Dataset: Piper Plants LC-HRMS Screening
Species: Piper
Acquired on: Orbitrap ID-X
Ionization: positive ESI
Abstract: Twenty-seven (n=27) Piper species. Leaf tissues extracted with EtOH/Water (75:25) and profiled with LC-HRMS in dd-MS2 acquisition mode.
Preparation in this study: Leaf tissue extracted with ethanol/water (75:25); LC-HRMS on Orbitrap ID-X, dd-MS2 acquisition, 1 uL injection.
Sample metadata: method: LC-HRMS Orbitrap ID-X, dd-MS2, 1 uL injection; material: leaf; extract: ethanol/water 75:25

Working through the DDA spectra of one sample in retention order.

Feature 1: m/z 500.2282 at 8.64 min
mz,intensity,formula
69.033,11,C4H5O+
72.081,16,C4H10N+
98.060,19,C5H8NO+
107.049,3,
140.107,100,C8H14NO+
163.075,8,C10H11O2+
195.066,7,C10H11O4+
195.101,9,C11H15O3+
220.037,3,
235.061,24,C12H11O5+
247.097,4,
274.109,3,
306.134,9,C16H20NO5+
369.135,2,
Call: Formula only (level 4): ion C27H34NO8+; adduct uncertain.

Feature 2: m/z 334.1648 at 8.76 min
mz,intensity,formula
72.081,13,C4H10N+
98.060,4,C5H8NO+
137.060,3,
165.055,3,
180.042,20,C9H8O4+•
181.050,2,
195.065,100,C10H11O4+
231.066,2,
Call: The ion is C18H24NO5+. Likely class: Benzodioxoles.

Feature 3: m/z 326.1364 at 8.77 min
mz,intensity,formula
98.962,6,
146.058,75,C7H9NNaO+
161.081,100,C7H13O4+
233.900,9,
301.096,5,
311.112,6,
326.137,28,precursor
Call: The ion is C17H21NNaO4+.

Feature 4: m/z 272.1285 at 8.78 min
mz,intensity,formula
70.065,7,
72.081,6,
98.060,19,C5H8NO+ (piece *C(=O)N1CCCC1)
115.054,34,C9H7+
117.070,2,C9H9+
135.044,94,C8H7O2+
136.076,3,C8H10NO+
137.084,7,
143.049,29,C10H7O+
159.044,7,C10H7O2+
171.044,23,C11H7O2+
173.060,13,C11H9O2+ (piece *C=CC=Cc1ccc2c(c1)OCO2)
201.055,100,C12H9O3+ (piece *C(=O)C=CC=Cc1ccc2c(c1)OCO2)
Call: Putatively Piperyline (C16H17NO3, [M+H]+): O=C(C=CC=Cc1ccc2c(c1)OCO2)N1CCCC1. (Benzodioxoles)

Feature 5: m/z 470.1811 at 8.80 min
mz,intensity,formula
70.065,5,C4H8N+
72.080,4,C4H10N+
98.060,26,C5H8NO+
105.070,6,C8H9+
133.065,9,C9H9O+
137.060,2,
161.060,6,C10H9O2+
165.091,7,C10H13O2+
193.086,100,C11H13O3+
194.094,59,C11H14O3+•
206.021,3,
Call: Formula only (level 4): ion C25H28NO8+; adduct uncertain.

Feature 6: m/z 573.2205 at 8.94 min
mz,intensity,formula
121.050,4,
245.126,21,C12H18N2NaO2+
283.082,48,C13H15O7+
298.105,100,C15H17NNaO4+
573.219,35,precursor
Call: C30H34N2NaO8+; most likely C15H17NO4 as [2M+Na]+. No structure assigned. Another ion of the same compound would help confirm this.

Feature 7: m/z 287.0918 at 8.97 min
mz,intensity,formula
121.065,2,C8H9O+
133.065,14,C9H9O+
137.060,4,C8H9O2+
153.018,100,C7H5O4+
161.060,56,C10H9O2+
171.029,4,C7H7O5+
Call: Neutral formula C16H14O5 ([M+H]+); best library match isosakuranetin, SMILES COc1ccc(C2CC(=O)c3c(O)cc(O)cc3O2)cc1. Belongs to Phenylpropanoids and polyketides / Flavonoids.

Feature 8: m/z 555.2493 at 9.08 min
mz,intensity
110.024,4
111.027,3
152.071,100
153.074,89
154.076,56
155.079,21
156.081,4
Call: Unassigned.

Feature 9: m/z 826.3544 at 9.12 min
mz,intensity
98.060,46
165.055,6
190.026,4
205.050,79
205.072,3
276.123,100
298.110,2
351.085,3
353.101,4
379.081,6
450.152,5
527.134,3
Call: Not annotated.

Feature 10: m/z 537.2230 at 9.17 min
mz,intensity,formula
72.081,6,C4H10N+
98.060,100,C5H8NO+
112.075,2,
152.070,17,C8H10NO2+
165.055,13,C9H9O3+
190.026,5,
191.034,10,C10H7O4+
205.050,41,C11H9O4+
262.108,4,C14H16NO4+
276.123,60,C15H18NO4+
Call: The ion is C29H33N2O8+.

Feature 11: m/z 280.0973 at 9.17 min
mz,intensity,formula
87.031,4,
142.017,3,
219.068,20,C15H9NO+•
220.059,5,
235.063,6,
236.071,35,C15H10NO2+ (C2H4O lost)
237.081,3,
248.072,6,
251.057,4,
262.233,3,
264.066,100,C16H10NO3+ (CH4 lost)
265.074,30,C16H11NO3+•
280.098,47,precursor
Call: C17H14NO3+; most likely C17H13NO3 as [M+H]+. No structure assigned.
Chance of each structure for C17H13NO3 [M+H]+: 22% Aristolactam BII, COc1cc2c3c(cc4ccccc4c3c1OC)N=C2O | 7% COc1cc2ccnc3c2c(c1OC)-c1cc(O)ccc1-3 | 4% COc1cc2ccnc3c2c(c1OC)-c1c(O)cccc1-3 | 67% none of these

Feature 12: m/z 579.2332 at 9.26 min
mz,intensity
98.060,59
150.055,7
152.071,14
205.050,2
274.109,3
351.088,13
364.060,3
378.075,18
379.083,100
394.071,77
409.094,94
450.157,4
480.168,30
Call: Not annotated.

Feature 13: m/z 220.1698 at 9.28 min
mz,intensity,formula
55.054,57,C4H7+
70.065,11,C4H8N+
72.081,11,C4H10N+
91.054,13,C7H7+
93.070,7,C7H9+
95.086,4,C7H11+
98.060,100,C5H8NO+
105.070,8,C8H9+
107.086,12,C8H11+
108.081,9,C7H10N+
109.065,65,C7H9O+
121.065,71,C8H9O+ (C6H13N lost)
121.101,16,C9H13+ (C5H9NO lost)
123.081,5,C8H11O+ (C6H11N lost)
149.096,51,C10H13O+ (C4H9N lost)
151.099,58,C9H13NO+•
164.107,14,C10H14NO+ (C4H8 lost)
220.171,8,precursor
Call: C14H22NO+; most likely C14H21NO as [M+H]+. No structure assigned. Likely class: Pyrrolidines.

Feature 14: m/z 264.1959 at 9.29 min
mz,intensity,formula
55.018,7,C3H3O+
55.054,33,C4H7+
57.034,3,
67.054,29,C5H7+
69.070,6,C5H9+
70.065,34,C4H8N+
72.081,100,C4H10N+
79.054,19,C6H7+
81.033,16,C5H5O+
81.070,24,C6H9+
83.049,7,C5H7O+
91.054,24,C7H7+
93.070,38,C7H9+
95.049,14,C6H7O+
95.085,11,C7H11+
97.065,6,C6H9O+
98.060,72,C5H8NO+
105.070,18,C8H9+
107.049,6,C7H7O+
107.085,6,C8H11+
108.081,4,C7H10N+
109.101,4,
110.096,8,C7H12N+
111.080,4,C7H11O+
119.085,12,C9H11+
121.101,6,C9H13+
124.076,12,C7H10NO+
129.070,5,C10H9+
131.086,5,C10H11+
133.101,9,C10H13+
138.091,5,C8H12NO+
147.117,7,C11H15+
152.107,4,C9H14NO+
157.101,5,
236.203,5,
264.197,12,precursor
Call: The ion is C16H26NO2+.

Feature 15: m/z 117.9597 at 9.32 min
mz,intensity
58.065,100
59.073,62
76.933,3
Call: No confident match or formula.

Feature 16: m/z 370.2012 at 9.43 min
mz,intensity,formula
70.065,7,C4H8N+
72.081,84,C4H10N+
84.081,5,C5H10N+
98.060,52,C5H8NO+
117.070,6,C9H9+
126.091,9,C7H12NO+
131.049,4,C9H7O+
131.086,9,C10H11+
135.044,100,C8H7O2+
154.123,4,
159.080,5,C11H11O+
161.060,5,C10H9O2+
175.076,4,
185.059,4,C12H9O2+
189.091,7,C12H13O2+
223.111,4,C16H15O+
253.123,5,C17H17O2+
Call: The ion is C22H28NO4+.

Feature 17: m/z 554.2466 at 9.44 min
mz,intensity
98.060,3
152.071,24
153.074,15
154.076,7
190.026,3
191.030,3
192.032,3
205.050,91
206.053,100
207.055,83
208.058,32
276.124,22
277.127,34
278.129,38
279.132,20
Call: Unassigned.

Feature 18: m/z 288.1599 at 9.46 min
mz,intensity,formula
69.070,3,C5H9+
84.080,2,C5H10N+ tetrahydropyridinium (piperidine type)
86.096,20,C5H12N+ (piece *N1CCCCC1)
112.075,5,C6H10NO+ (piece *C(=O)N1CCCCC1)
135.044,100,C8H7O2+ methylenedioxybenzyl or methoxybenzoyl
138.091,21,C8H12NO+ (piece *C=CC(=O)N1CCCCC1)
153.115,2,
161.059,4,C10H9O2+
205.050,2,
288.160,6,precursor
Call: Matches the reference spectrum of Piperanine. Formula C17H21NO3, ion [M+H]+, structure O=C(C=CCCc1ccc2c(c1)OCO2)N1CCCCC1. Stereochemistry is not determined.
